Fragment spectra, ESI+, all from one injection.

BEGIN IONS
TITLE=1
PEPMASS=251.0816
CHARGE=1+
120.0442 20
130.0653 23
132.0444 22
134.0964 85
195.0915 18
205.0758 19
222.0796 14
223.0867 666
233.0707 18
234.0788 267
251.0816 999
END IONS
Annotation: Ion C15H11N2O2+, likely [M+H]+ of C15H10N2O2; structure open. Elutes at 243 s.
Possible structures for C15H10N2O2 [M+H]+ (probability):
0.41 5-hydroxy-10H-indolo[3,2-b]quinolin-11-one, O=c1c2ccccc2n(O)c2c1[nH]c1ccccc12
0.04 O=c1c2ccccc2[nH]c2c1[nH]c1ccc(O)cc12 (in silico)
0.55 other

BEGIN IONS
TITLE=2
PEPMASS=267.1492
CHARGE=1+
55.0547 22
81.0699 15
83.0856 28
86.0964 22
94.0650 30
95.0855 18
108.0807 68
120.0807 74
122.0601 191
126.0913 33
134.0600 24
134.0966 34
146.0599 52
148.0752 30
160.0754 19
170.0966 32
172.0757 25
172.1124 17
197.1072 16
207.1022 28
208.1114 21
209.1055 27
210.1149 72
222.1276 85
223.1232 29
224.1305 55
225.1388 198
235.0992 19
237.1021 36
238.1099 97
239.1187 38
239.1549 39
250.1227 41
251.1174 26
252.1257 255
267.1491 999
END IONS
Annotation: Peaks explained: 225.1388 C15H17N2+, 222.1276 C16H16N+, 122.0601 C7H8NO+, 120.0807 C8H10N+. Composition C17H19N2O+; not identified further. Elutes at 242 s.

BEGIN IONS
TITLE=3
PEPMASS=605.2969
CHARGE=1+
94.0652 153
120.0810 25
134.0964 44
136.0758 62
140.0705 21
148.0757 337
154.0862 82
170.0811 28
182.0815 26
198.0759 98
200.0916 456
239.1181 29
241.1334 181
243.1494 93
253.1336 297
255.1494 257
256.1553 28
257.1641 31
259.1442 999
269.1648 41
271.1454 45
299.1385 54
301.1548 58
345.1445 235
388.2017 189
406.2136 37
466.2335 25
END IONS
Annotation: Fragment formulas: 259.1442 C15H19N2O2+, 200.0916 C9H14NO4+. Ion C33H41N4O7+, likely [M+H]+ of C33H40N4O7; structure open. Likely class: Tetrapyrroles and derivatives. Elutes at 247 s.

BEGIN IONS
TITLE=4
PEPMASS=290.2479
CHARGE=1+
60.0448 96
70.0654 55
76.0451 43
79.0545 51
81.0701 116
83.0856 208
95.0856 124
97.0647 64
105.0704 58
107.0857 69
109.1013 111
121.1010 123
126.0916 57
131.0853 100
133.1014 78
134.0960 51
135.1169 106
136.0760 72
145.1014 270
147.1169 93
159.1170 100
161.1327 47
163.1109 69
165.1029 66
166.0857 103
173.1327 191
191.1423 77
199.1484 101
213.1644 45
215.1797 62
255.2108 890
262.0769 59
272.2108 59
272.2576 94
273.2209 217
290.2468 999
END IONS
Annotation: Composition C19H32NO+; not identified further. Likely class: Steroids and steroid derivatives. Elutes at 244 s.

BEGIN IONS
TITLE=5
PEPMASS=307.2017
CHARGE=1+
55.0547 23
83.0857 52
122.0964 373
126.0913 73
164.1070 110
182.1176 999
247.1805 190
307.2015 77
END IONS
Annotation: Main product ions: 247.1805 C15H23N2O+, 182.1176 C10H16NO2+, 122.0964 C8H12N+. Tentative composition C17H27N2O3+. Elutes at 248 s.

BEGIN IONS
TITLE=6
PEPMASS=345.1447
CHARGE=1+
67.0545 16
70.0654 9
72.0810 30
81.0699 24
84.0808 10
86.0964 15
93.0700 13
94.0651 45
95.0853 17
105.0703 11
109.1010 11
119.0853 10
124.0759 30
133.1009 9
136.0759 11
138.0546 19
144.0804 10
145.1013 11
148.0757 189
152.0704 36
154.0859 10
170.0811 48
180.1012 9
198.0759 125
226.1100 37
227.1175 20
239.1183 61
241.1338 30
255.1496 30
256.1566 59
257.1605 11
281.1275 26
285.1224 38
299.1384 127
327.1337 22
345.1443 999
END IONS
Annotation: Assigned ions: 299.1384 C17H19N2O3+, 148.0757 C9H10NO+. Composition C18H21N2O5+; not identified further. Elutes at 245 s.

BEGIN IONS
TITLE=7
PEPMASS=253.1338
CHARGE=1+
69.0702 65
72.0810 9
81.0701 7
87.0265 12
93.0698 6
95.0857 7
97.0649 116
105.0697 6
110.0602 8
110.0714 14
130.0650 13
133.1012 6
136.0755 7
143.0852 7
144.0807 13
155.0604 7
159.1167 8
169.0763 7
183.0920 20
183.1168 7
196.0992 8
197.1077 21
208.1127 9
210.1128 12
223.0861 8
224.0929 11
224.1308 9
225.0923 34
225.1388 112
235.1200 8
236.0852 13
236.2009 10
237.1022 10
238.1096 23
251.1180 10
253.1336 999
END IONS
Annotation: Fragment formulas: 225.1388 C15H17N2+, 197.1077 C13H13N2+, 183.0920 C12H11N2+, 130.0650 C9H8N+, 97.0649 C6H9O+, 69.0702 C5H9+. Composition C16H17N2O+; not identified further. Elutes at 241 s.

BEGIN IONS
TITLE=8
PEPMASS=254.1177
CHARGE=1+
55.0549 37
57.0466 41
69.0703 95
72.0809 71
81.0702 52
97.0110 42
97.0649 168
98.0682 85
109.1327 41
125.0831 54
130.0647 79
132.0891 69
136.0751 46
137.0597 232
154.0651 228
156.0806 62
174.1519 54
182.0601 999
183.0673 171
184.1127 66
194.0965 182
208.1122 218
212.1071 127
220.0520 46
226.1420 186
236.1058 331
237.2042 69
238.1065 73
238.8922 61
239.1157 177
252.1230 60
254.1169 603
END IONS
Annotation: Assigned ions: 208.1122 C15H14N+, 194.0965 C14H12N+, 182.0601 C12H8NO+, 154.0651 C11H8N+, 137.0597 C8H9O2+, 97.0649 C6H9O+. Composition C16H16NO2+; not identified further. Elutes at 240 s.

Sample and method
Source given for the study: environmental samples
Instrument: Q Exactive
Preparation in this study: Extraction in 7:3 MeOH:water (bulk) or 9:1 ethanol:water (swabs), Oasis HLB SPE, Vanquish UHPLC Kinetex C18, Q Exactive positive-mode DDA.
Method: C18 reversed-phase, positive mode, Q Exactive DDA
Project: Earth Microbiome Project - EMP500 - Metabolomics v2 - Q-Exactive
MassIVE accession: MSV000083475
